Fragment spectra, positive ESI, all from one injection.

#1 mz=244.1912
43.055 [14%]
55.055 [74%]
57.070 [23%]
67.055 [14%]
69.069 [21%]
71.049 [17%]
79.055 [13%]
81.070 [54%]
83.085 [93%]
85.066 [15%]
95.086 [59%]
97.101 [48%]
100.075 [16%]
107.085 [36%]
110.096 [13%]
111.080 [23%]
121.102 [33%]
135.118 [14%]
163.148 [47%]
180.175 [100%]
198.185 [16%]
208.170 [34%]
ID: Fragments: 180.175 C12H22N+, 95.086 C7H11+, 83.085 C6H11+, 55.055 C4H7+. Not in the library, but it fragments like Brassylic acid (O=C(O)CCCCCCCCCCCC(=O)O) offset by -0.9840 = +HN -O. (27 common, 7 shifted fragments) So [M+H]+ of C13H25NO3. Likely change: O replaced by NH (such as acid to amide). The formula is firmer than the structure.

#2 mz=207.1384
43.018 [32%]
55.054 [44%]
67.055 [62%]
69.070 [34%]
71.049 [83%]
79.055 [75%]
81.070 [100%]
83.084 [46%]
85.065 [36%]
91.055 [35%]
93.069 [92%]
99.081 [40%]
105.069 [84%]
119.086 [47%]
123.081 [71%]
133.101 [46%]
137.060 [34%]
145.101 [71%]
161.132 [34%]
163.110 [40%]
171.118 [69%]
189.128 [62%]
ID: Main product ions: 105.069 C8H9+, 93.069 C7H9+, 81.070 C6H9+, 71.049 C4H7O+. Composition C13H19O2+; not identified further. (p = 0.99).
Chance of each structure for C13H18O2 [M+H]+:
  0.10 7-phenyl heptanoic acid, O=C(O)CCCCCCc1ccccc1
  0.90 none of these

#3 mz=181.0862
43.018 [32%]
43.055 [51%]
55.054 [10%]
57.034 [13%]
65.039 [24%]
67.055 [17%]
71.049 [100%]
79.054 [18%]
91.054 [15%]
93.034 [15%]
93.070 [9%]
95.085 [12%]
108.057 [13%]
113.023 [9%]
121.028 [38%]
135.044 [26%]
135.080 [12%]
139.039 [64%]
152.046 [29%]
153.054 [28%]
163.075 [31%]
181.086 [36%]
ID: Composition C10H13O3+; not identified further. May be an in-source fragment. (p = 1.00).

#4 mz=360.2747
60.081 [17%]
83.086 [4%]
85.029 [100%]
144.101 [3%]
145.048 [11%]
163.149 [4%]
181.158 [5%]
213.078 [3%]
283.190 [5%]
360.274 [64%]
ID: Peaks explained: 85.029 C4H5O2+, 60.081 C3H10N+. acylcarnitine; CAR 12:0;O; C19H37NO5; [M+H]+. The places of the oxygens and of any double bond are not determined.

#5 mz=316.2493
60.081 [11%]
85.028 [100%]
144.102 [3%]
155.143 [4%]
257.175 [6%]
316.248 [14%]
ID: Losses: C3H9N (trimethylamine) to 257.175. Characteristic ions: 85.028 acylcarnitine marker, 60.081 protonated trimethylamine. [M+H]+ of CAR 10:0, C17H33NO4; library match, given at the level the spectrum supports. The spectrum gives chain length, not branching or attachment site. Belongs to acylcarnitine.

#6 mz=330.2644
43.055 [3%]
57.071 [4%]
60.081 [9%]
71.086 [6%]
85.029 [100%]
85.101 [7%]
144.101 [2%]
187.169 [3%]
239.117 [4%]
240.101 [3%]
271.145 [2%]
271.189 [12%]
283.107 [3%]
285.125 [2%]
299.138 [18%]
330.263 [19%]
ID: Fragment formulas: 271.189 C15H27O4+, 85.101 C6H13+, 85.029 C4H5O2+, 60.081 C3H10N+. acylcarnitine; CAR 11:0; C18H35NO4; [M+H]+.

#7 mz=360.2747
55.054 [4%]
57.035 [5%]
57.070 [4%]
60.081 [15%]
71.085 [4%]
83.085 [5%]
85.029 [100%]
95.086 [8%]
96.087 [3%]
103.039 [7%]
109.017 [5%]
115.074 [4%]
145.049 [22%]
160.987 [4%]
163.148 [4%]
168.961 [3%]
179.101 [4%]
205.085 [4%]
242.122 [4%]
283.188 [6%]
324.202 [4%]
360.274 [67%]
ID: Fragments: 145.049 C6H9O4+, 85.029 C4H5O2+. Lipid: CAR 12:0;O (C19H37NO5, [M+H]+).

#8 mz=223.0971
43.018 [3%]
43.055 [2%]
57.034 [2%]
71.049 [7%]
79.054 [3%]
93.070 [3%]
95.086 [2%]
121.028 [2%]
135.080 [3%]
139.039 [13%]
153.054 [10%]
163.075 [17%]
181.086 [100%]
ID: Main product ions: 181.086 C10H13O3+, 163.075 C10H11O2+, 139.039 C7H7O3+. Composition C12H15O4+; not identified further. Class: Fatty Acyls. (p = 1.00).

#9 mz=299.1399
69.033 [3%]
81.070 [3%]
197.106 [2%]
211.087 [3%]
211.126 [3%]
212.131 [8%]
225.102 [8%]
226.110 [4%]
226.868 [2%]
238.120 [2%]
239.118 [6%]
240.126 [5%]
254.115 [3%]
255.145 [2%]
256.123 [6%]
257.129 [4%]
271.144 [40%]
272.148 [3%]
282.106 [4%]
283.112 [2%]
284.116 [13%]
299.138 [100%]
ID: Assigned ions: 271.144 C16H19N2O2+, 257.129 C15H17N2O2+, 239.118 C15H15N2O+, 225.102 C14H13N2O+, 81.070 C6H9+, 69.033 C4H5O+. Ion C17H19N2O3+; neutral C17H18N2O3, RDBE 10; structure open.

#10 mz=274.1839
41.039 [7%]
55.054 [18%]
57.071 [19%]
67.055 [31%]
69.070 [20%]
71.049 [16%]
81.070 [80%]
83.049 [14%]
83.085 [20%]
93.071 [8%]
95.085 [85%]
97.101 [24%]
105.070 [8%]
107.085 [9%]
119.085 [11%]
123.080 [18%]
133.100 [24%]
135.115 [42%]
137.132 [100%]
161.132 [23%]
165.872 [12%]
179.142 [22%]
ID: Peaks explained: 137.132 C10H17+, 133.100 C10H13+, 97.101 C7H13+, 95.085 C7H11+, 81.070 C6H9+, 67.055 C5H7+. Composition C14H28NO2S+; not identified further. (p = 0.96).

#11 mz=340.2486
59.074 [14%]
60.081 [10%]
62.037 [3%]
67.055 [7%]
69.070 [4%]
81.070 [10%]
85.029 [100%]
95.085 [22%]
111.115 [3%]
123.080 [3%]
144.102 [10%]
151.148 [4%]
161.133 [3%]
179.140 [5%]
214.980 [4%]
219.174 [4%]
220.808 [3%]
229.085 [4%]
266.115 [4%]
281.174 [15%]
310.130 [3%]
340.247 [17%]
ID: Fragments: 281.174 C16H25O4+, 95.085 C7H11+, 85.029 C4H5O2+. Fragments are those of a acylcarnitine. Mass fits CAR 12:2, C19H33NO4, as [M+H]+.

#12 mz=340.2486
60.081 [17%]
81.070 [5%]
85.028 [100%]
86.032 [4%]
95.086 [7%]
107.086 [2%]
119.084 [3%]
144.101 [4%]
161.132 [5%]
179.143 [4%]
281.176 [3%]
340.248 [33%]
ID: Peaks explained: 85.028 C4H5O2+, 60.081 C3H10N+. Fragments are those of a acylcarnitine. Mass fits CAR 12:2, C19H33NO4, as [M+H]+. Double-bond position and branching are not determined.

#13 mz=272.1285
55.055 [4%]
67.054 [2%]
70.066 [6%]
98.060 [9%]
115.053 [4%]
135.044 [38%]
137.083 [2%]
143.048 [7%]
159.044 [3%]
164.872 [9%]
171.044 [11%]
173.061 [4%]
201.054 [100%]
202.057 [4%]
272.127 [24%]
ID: [M+H]+ of C16H17NO3. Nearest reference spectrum Piperyline, O=C(C=CC=Cc1ccc2c(c1)OCO2)N1CCCC1; the fit is partial, so an isomer is as likely. Class: Organoheterocyclic compounds > Benzodioxoles.

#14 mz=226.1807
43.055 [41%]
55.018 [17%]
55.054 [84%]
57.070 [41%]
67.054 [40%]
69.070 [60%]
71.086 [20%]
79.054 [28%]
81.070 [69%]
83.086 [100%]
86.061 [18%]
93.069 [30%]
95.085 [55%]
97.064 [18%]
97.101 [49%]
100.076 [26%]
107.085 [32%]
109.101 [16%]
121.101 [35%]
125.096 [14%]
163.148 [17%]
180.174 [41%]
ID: Composition C13H24NO2+; not identified further. (p = 1.00).

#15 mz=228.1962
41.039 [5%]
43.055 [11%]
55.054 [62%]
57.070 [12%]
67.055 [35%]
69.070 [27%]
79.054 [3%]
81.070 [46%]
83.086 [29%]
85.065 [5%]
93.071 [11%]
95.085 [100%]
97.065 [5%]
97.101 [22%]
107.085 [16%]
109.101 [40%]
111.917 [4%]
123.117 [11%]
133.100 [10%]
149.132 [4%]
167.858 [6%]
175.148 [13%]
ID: Peaks explained: 95.085 C7H11+, 55.054 C4H7+. Composition C13H26NO2+; not identified further. (p = 1.00).

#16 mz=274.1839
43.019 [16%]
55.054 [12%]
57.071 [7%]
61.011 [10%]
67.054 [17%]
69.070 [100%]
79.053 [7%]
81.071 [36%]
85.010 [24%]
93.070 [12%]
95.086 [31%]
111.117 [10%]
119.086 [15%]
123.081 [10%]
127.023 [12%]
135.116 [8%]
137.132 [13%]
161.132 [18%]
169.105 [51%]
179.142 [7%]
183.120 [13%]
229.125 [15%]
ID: Fragments: 169.105 C10H17S+, 69.070 C5H9+. Composition C14H28NO2S+; not identified further. (p = 0.99).

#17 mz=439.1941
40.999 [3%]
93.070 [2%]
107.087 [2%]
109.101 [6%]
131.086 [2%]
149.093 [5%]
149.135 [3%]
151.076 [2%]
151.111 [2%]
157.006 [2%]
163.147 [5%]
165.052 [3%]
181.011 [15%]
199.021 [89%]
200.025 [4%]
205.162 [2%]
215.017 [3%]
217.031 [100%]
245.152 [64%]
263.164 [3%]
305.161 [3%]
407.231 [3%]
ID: Main product ions: 245.152 C14H22NaO2+, 217.031 C6H10NaO7+, 199.021 C6H8NaO6+, 181.011 C6H6NaO5+. C20H32NaO9+; most likely C20H32O9 as [M+Na]+. No structure assigned. (p = 0.96).

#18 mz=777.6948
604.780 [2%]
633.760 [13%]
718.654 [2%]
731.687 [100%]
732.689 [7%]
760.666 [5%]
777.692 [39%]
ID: Composition C47H94NaO6+; not identified further. Class: Carboxylic acids and derivatives. (p = 0.92).

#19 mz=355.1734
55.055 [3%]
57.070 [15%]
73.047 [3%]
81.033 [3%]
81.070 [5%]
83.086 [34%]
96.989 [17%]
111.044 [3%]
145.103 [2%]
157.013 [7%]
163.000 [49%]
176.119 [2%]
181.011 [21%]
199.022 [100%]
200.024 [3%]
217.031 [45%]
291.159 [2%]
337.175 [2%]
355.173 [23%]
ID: Main product ions: 217.031 C6H10NaO7+, 199.022 C6H8NaO6+, 181.011 C6H6NaO5+, 83.086 C6H11+. C16H28NaO7+; most likely C16H28O7 as [M+Na]+. No structure assigned. Class: Organooxygen compounds. (p = 0.98).
Chance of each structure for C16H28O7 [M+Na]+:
  0.42 CC1CCC(C(C)C)C(OC2OC(C(=O)O)C(O)C(O)C2O)C1
  0.58 none of these

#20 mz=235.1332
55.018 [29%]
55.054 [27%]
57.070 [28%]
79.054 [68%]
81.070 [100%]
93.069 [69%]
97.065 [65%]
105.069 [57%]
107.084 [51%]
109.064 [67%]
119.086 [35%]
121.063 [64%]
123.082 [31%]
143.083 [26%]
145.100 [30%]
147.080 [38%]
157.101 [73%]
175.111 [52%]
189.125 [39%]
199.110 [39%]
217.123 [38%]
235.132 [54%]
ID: Fragments: 157.101 C12H13+, 93.069 C7H9+, 81.070 C6H9+. C14H19O3+; most likely C14H18O3 as [M+H]+. No structure assigned. (p = 0.75).
Chance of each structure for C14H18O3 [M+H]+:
  0.17 CC1CCC2CC(=O)OC2C2(C)C(=O)C=CC12
  0.07 CC1=CCC23OC2(C)CCC2CC(=O)OC2C13
  0.76 none of these

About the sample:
Sample origin: Homo sapiens
Mass spectrometer: 6545 Q-TOF LC/MS
Dose: 30 uL injection
Project: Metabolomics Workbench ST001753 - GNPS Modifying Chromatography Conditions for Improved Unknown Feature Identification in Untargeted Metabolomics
